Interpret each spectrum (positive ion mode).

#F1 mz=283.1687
**> 20 %** 181.101 [C14H13+ loss of C5H10O2], 227.107 [C15H15O2+ loss of C4H8], 237.164 [C18H21+ loss of CH2O2], 283.169 [precursor]
**5–20 %** 81.070 [C6H9+], 95.086 [C7H11+ loss of C12H12O2], 143.085 [C11H11+ loss of C8H12O2], 189.091 [C12H13O2+ loss of C7H10], 195.117 [C15H15+ loss of C4H8O2], 203.106 [C13H15O2+ loss of C6H8], 213.092
**≤ 5 %** 69.070 [C5H9+], 121.102, 183.113, 189.015, 210.140, 241.122 [C16H17O2+ loss of C3H6]
Call: Tentative composition C19H23O2+. Eluted at 265 s.

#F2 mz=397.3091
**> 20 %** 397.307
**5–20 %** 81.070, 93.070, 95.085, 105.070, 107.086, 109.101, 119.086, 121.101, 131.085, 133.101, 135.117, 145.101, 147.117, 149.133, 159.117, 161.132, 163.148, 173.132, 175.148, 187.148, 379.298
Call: Not annotated. Eluted at 278 s.

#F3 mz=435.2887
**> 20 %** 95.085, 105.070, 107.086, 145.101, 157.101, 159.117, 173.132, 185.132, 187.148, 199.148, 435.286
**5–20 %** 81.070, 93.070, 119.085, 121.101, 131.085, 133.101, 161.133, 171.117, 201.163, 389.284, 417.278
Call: No annotation. Eluted at 282 s.

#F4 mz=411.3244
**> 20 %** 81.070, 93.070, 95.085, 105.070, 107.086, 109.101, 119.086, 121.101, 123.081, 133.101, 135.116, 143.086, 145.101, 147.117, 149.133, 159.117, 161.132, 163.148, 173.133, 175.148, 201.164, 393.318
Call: No annotation. Eluted at 284 s.

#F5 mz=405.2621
**> 20 %** 93.070 [C7H9+], 95.085 [C7H11+], 341.247 [C23H33O2+ loss of CH2O2 + H2O], 405.264 [precursor]
**5–20 %** 81.070 [C6H9+], 105.070 [C8H9+], 107.086 [C8H11+], 109.101 [C8H13+], 119.086 [C9H11+], 121.101 [C9H13+], 131.085 [C10H11+], 133.101 [C10H13+], 135.117 [C10H15+], 145.101 [C11H13+], 147.117 [C11H15+], 159.117 [C12H15+], 171.117 [C13H15+], 173.133 [C13H17+], 199.148 [C15H19+], 323.236 [C23H31O+ loss of CH6O4], 351.233 [C24H31O2+ loss of 3 H2O], 369.242 [C24H33O3+ loss of 2 H2O]
Call: Composition C24H37O5+; not identified further. Eluted at 291 s.

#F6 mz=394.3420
**> 20 %** 100.076 [C5H10NO+], 394.343 [precursor]
**5–20 %** 72.081 [C4H10N+], 81.070 [C6H9+], 157.101 [C12H13+], 278.247 [C18H32NO+ loss of C5H12N2O]
**≤ 5 %** 95.086, 109.101, 145.101, 171.149, 211.148, 377.317 [C23H41N2O2+ loss of NH3]
Call: Ion C23H44N3O2+, likely [M+H]+ of C23H43N3O2; structure open. Eluted at 294 s.
Chance of each structure for C23H43N3O2 [M+H]+: CCCCCC=CCC=CCCCC(=O)NCCCCNCCCNC(C)=O (in silico): 15%; none of these: 85%

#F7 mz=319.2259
**> 20 %** 151.112 [C10H15O+ loss of C10H16O2], 255.210 [C19H27+ loss of CH2O2 + H2O], 273.221 [C19H29O+ loss of CH2O2], 319.224 [precursor]
**5–20 %** 80.050, 93.070 [C7H9+], 95.085 [C7H11+], 107.086 [C8H11+], 109.101 [C8H13+], 123.117 [C9H15+ loss of C11H16O3], 133.101 [C10H13+ loss of C10H18O3], 147.117 [C11H15+ loss of C9H16O3], 149.096 [C10H13O+ loss of C10H18O2], 163.112 [C11H15O+ loss of C9H16O2], 199.148 [C15H19+ loss of C5H12O3], 301.215
**≤ 5 %** 57.070, 69.070, 125.041, 161.133 [C12H17+ loss of C8H14O3], 171.116, 245.226 [C18H29+ loss of C2H2O3]
Call: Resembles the [M+H-H2O]+ spectrum of 7-hydroxy-1,4a-dimethyl-9-oxo-7-propan-2-yl-2,3,4,4b,5,6,10,10a-octahydrophenanthrene-1-carboxylic acid (CC(C)C1(O)C=C2C(=O)CC3C(C)(C(=O)O)CCCC3(C)C2CC1, m/z 317.2111); the precursor differs by +H2. Ion formula C20H31O3+. The formula is firmer than the structure. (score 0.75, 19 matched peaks). Eluted at 304 s.

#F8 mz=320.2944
**> 20 %** 320.294 [precursor]
**5–20 %** 80.050 [C5H6N+]
**≤ 5 %** 55.055 [C4H7+], 83.086 [C6H11+], 84.922, 93.070 [C7H9+], 95.086 [C7H11+], 97.101 [C7H13+], 140.148, 297.277
Call: Ion C21H38NO+, likely [M]+ of C21H38NO; structure open. Likely class: Pyridines and derivatives. Eluted at 306 s.
Chance of each structure for C21H38NO [M]+: 16-pyridin-1-ium-1-ylhexadecan-1-ol, OCCCCCCCCCCCCCCCC[n+]1ccccc1: 16%; none of these: 84%

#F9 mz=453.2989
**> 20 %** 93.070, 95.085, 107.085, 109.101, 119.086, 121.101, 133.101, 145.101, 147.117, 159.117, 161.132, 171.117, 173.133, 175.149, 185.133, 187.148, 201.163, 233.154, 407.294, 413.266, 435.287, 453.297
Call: No annotation. Eluted at 307 s.

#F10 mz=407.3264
**> 20 %** 72.081 [C4H10N+], 114.091 [C6H12NO+], 131.118 [C6H15N2O+], 259.205 [C18H27O+ loss of C6H16N2O2]
**5–20 %** 81.070 [C6H9+], 95.086 [C7H11+], 115.087 [C5H11N2O+], 133.102 [C10H13+], 157.098 [C7H13N2O2+], 348.288 [C22H38NO2+ loss of C2H5NO], 365.317 [C22H41N2O2+ loss of C2H2O]
**≤ 5 %** 67.055 [C5H7+], 70.066, 93.070, 107.086 [C8H11+], 109.101, 159.117 [C12H15+], 161.132, 163.149, 187.148, 330.276, 389.318 [C24H41N2O2+ loss of H2O]
Call: Ion C24H43N2O3+, likely [M+H]+ of C24H42N2O3; structure open. Eluted at 313 s.

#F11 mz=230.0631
**> 20 %** 230.063 [precursor]
**5–20 %** 202.032 [C11H8NOS+ loss of C2H4]
**≤ 5 %** 70.066, 144.092, 145.101, 158.060 [C10H8NO+ loss of C3H4S], 185.133, 197.083, 224.059
Call: Ion C13H12NOS+, likely [M+H]+ of C13H11NOS; structure open. Eluted at 315 s.
Chance of each structure for C13H11NOS [M+H]+: CCN1C(=O)c2cccc3c(S)ccc1c23 (in silico): 13%; none of these: 87%

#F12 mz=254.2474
**> 20 %** 254.248 [precursor]
**5–20 %** 69.070 [C5H9+ loss of C11H23NO], 81.070 [C6H9+ loss of C10H23NO], 91.914, 93.070 [C7H9+ loss of C9H23NO], 95.085 [C7H11+ loss of C9H21NO], 98.984, 109.101 [C8H13+ loss of C8H19NO], 224.237 [C15H30N+ loss of CH2O], 236.238 [C16H30N+ loss of H2O], 237.220, 239.174
**≤ 5 %** 78.025, 96.081 [C6H10N+ loss of C10H22O]
Call: Composition C16H32NO+; not identified further. Eluted at 316 s.

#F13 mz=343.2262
**> 20 %** 85.029 [C4H5O2+], 95.085 [C7H11+], 107.086 [C8H11+], 109.101 [C8H13+], 123.081 [C8H11O+], 161.132 [C12H17+ loss of C10H14O3], 169.086 [C9H13O3+ loss of C13H18], 169.101 [C13H13+ loss of C9H18O3], 171.117 [C13H15+ loss of C9H16O3], 175.148 [C13H19+ loss of C9H12O3], 279.209, 297.221 [C21H29O+ loss of CH2O2], 325.216 [C22H29O2+ loss of H2O], 343.227 [precursor]
**5–20 %** 119.085 [C9H11+], 133.101 [C10H13+], 135.116 [C10H15+], 147.117 [C11H15+ loss of C11H16O3], 151.075 [C9H11O2+ loss of C13H20O], 159.117 [C12H15+ loss of C10H16O3], 173.132 [C13H17+ loss of C9H14O3], 213.163 [C16H21+ loss of C6H10O3]
Call: Composition C22H31O3+; not identified further. Eluted at 322 s.
Chance of each structure for C22H32O4 [M+H-H2O]+: CC12CCC(O)CC1CCC1C2CCC2C(C3=CC(=O)OC3)CCC21O: 23%; CC12CCC3C4CCC(O)CC4CCC3C1(O)CCC2C1=CC(=O)OC1: 3%; none of these: 74%

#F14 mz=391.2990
**> 20 %** 95.086 [C7H11+], 109.101 [C8H13+], 119.086 [C9H11+], 133.101 [C10H13+], 145.101 [C11H13+], 157.102 [C12H13+], 159.117 [C12H15+], 171.117 [C13H15+], 173.132 [C13H17+], 175.148 [C13H19+], 183.117 [C14H15+], 185.133 [C14H17+], 187.148 [C14H19+], 199.148 [C15H19+ loss of C13H20O], 201.164 [C15H21+ loss of C13H18O], 391.298 [precursor]
**5–20 %** 93.070 [C7H9+], 107.086 [C8H11+], 131.085 [C10H11+], 137.060, 147.117 [C11H15+], 373.285
Call: Tentative composition C28H39O+. Eluted at 322 s.

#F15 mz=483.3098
**> 20 %** 81.070, 95.086 [C7H11+], 107.086, 109.101 [C8H13+], 119.086 [C9H11+], 121.101 [C9H13+], 133.101 [C10H13+], 135.117 [C10H15+], 145.101 [C11H13+], 147.117 [C11H15+], 159.117 [C12H15+], 161.132 [C12H17+], 171.117 [C13H15+], 173.132 [C13H17+], 175.148 [C13H19+], 183.117 [C14H15+], 185.133 [C14H17+], 187.148 [C14H19+], 189.128 [C13H17O+], 203.143, 231.138 [C15H19O2+], 233.153
Call: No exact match. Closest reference: Arjungenin, CC1(C)CCC2(C(=O)O)CCC3(C)C(=CCC4C5(C)CC(O)C(O)C(C)(CO)C5CCC43C)C2C1O ([M+H-H2O]+ 487.3418), shifted by -4.0313 (-H4). Ion formula C30H43O5+. Treat the relationship as a lead only. Eluted at 323 s.

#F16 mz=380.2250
**> 20 %** 75.027 [C3H7S+], 92.053 [C3H10NS+], 151.075 [C9H11O2+], 191.107 [C12H15O2+ loss of C9H19NOS], 230.157 [C12H24NOS+ loss of C9H10O2]
**5–20 %** 69.070 [C5H9+], 81.070 [C6H9+], 91.910, 95.086 [C7H11+], 111.117 [C8H15+], 139.112 [C9H15O+], 177.092 [C11H13O2+], 194.154 [C12H20NO+ loss of C9H14O2S], 203.107 [C13H15O2+ loss of C8H19NOS], 242.157 [C13H24NOS+ loss of C8H10O2], 271.169 [C18H23O2+ loss of C3H11NOS], 289.179 [C18H25O3+ loss of C3H9NS]
**≤ 5 %** 107.085 [C8H11+], 201.957, 253.068, 253.157, 297.306
Call: Ion C21H34NO3S+, likely [M+H]+ of C21H33NO3S; structure open. Eluted at 323 s.
Chance of each structure for C21H33NO3S [M+H]+: CSCCNC(=O)C(C)CCCC1(C)CCc2cc(O)c(C)c(C)c2O1 (in silico): 21%; none of these: 79%

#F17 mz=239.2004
**> 20 %** 67.055 [C5H7+ loss of C10H20O2], 81.070 [C6H9+ loss of C9H18O2], 95.086 [C7H11+ loss of C8H16O2], 109.101 [C8H13+ loss of C7H14O2], 121.101 [C9H13+ loss of C6H14O2], 135.117 [C10H15+ loss of C5H12O2], 221.191, 239.201 [precursor]
**5–20 %** 55.055 [C4H7+ loss of C11H20O2], 71.049 [C4H7O+ loss of C11H20O], 79.054 [C6H7+ loss of C9H20O2], 91.054 [C7H7+ loss of C8H20O2], 93.070 [C7H9+ loss of C8H18O2], 97.101 [C7H13+ loss of C8H14O2], 107.086 [C8H11+ loss of C7H16O2], 203.180 [C15H23+ loss of 2 H2O], 234.817
**≤ 5 %** 51.911
Call: Composition C15H27O2+; not identified further. Eluted at 337 s.

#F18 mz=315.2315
**> 20 %** 135.080 [C9H11O+ loss of C12H20O], 315.232 [precursor]
**5–20 %** 81.070 [C6H9+], 95.086 [C7H11+], 107.085 [C8H11+], 109.101 [C8H13+], 118.055, 119.085 [C9H11+ loss of C12H20O2], 133.101 [C10H13+ loss of C11H18O2], 145.100 [C11H13+ loss of C10H18O2], 147.117 [C11H15+ loss of C10H16O2], 161.133 [C12H17+ loss of C9H14O2], 173.132 [C13H17+ loss of C8H14O2], 175.148 [C13H19+ loss of C8H12O2], 187.112 [C13H15O+ loss of C8H16O], 195.134, 197.133 [C15H17+ loss of C6H14O2], 269.190 [C19H25O+ loss of C2H6O], 290.229
**≤ 5 %** 54.054
Call: Composition C21H31O2+; not identified further. Eluted at 341 s.
Chance of each structure for C21H30O2 [M+H]+: 3alpha-Hydroxytibolone, C#CC1(O)CCC2C3C(C)CC4=C(CCC(O)C4)C3CCC21C: 15%; CCOC(=O)C=C(C)C=CC=C(C)C=CC1=C(C)CCCC1C: 9%; 3,5-Cyclo-5alpha,17alpha-pregn-20-yne-6beta,17-diol, C#CC1(O)CCC2C3CC(O)C45CC4CCC5(C)C3CCC21C: 5%; CCOC(=O)C=C(C)C=CC=C(C)C=CC1=CCCCC1(C)C: 3%; none of these: 68%

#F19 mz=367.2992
**> 20 %** 81.070 [C6H9+], 95.085 [C7H11+], 105.070 [C8H9+], 107.086 [C8H11+], 119.086 [C9H11+], 147.117 [C11H15+], 159.117 [C12H15+], 161.133 [C12H17+], 173.132 [C13H17+ loss of C13H22O], 175.148 [C13H19+ loss of C13H20O], 367.299 [precursor]
**5–20 %** 131.085 [C10H11+], 133.101 [C10H13+], 135.117 [C10H15+], 145.102 [C11H13+], 149.132 [C11H17+], 163.148 [C12H19+], 177.164 [C13H21+ loss of C13H18O], 185.133 [C14H17+ loss of C12H22O], 187.148 [C14H19+ loss of C12H20O], 193.159 [C13H21O+ loss of C13H18], 201.164 [C15H21+ loss of C11H18O]
Call: Composition C26H39O+; not identified further. Eluted at 343 s.

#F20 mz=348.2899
**> 20 %** 80.050 [C5H6N+], 348.290 [precursor]
**≤ 5 %** 201.253, 202.004, 275.082
Call: Composition C22H38NO2+; not identified further. Eluted at 352 s.

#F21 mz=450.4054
**> 20 %** 100.076 [C5H10NO+], 320.295 [C21H38NO+ loss of C6H14N2O], 450.405 [precursor]
**5–20 %** 114.092 [C6H12NO+]
**≤ 5 %** 72.966, 95.032, 95.086 [C7H11+]
Call: Ion C27H52N3O2+, likely [M+H]+ of C27H51N3O2; structure open. Eluted at 356 s.

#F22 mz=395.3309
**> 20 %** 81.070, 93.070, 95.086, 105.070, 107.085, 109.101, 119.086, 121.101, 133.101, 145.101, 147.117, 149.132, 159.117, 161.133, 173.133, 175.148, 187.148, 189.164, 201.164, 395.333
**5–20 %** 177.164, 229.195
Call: No annotation. Eluted at 357 s.

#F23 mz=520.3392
**> 20 %** 104.107 [C5H14NO+], 148.004, 184.073 [C5H15NO4P+]
**5–20 %** 86.096 [C5H12N+], 125.000 [C2H6O4P+], 520.338 [precursor]
**≤ 5 %** 60.081 [C3H10N+], 395.258, 502.255, 502.329
Call: Level 3: LPC 18:2 | C26H50NO7P | [M+H]+. Double-bond position and branching are not determined. Eluted at 361 s.

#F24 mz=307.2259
**> 20 %** 79.054 [C6H7+], 81.070 [C6H9+], 91.054 [C7H7+], 93.070 [C7H9+], 95.086 [C7H11+], 107.086 [C8H11+], 119.086 [C9H11+ loss of C10H20O3], 121.101 [C9H13+ loss of C10H18O3], 133.101 [C10H13+ loss of C9H18O3], 135.117 [C10H15+ loss of C9H16O3], 145.102 [C11H13+ loss of C8H18O3], 147.117 [C11H15+ loss of C8H16O3], 149.096 [C10H13O+ loss of C9H18O2], 159.117 [C12H15+ loss of C7H16O3], 163.112 [C11H15O+ loss of C8H16O2], 257.191 [C18H25O+ loss of CH6O2], 275.200 [C18H27O2+ loss of CH4O], 307.226 [precursor]
**5–20 %** 67.055 [C5H7+], 69.070 [C5H9+], 161.132 [C12H17+ loss of C7H14O3], 177.127 [C12H17O+ loss of C7H14O2]
Call: Composition C19H31O3+; not identified further. Eluted at 362 s.
Chance of each structure for C19H30O3 [M+H]+: CCC=CCC1C(=O)C=CC1CCCCCCCC(=O)OC: 10%; none of these: 90%

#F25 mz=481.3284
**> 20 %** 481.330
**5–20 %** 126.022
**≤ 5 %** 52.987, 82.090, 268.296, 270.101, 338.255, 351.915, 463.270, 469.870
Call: No annotation. Eluted at 362 s.

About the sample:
Species: Mus musculus
Instrument: Q Exactive
Preparation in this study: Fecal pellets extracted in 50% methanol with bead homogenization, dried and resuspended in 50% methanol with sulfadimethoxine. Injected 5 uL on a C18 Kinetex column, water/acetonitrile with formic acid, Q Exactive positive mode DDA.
Sample metadata: strain: C57BL/6N; latitude and longitude as deposited: 40.10 N, 107.25 W; social defeat: SHC; setting: normal light:dark cycle; treatment: heat-killed Mycobacterium vaccae immunization (vs vehicle); material: feces; time: day 48; method: C18 reverse phase, positive mode, Q Exactive
Data set: ONR Primary - Stool
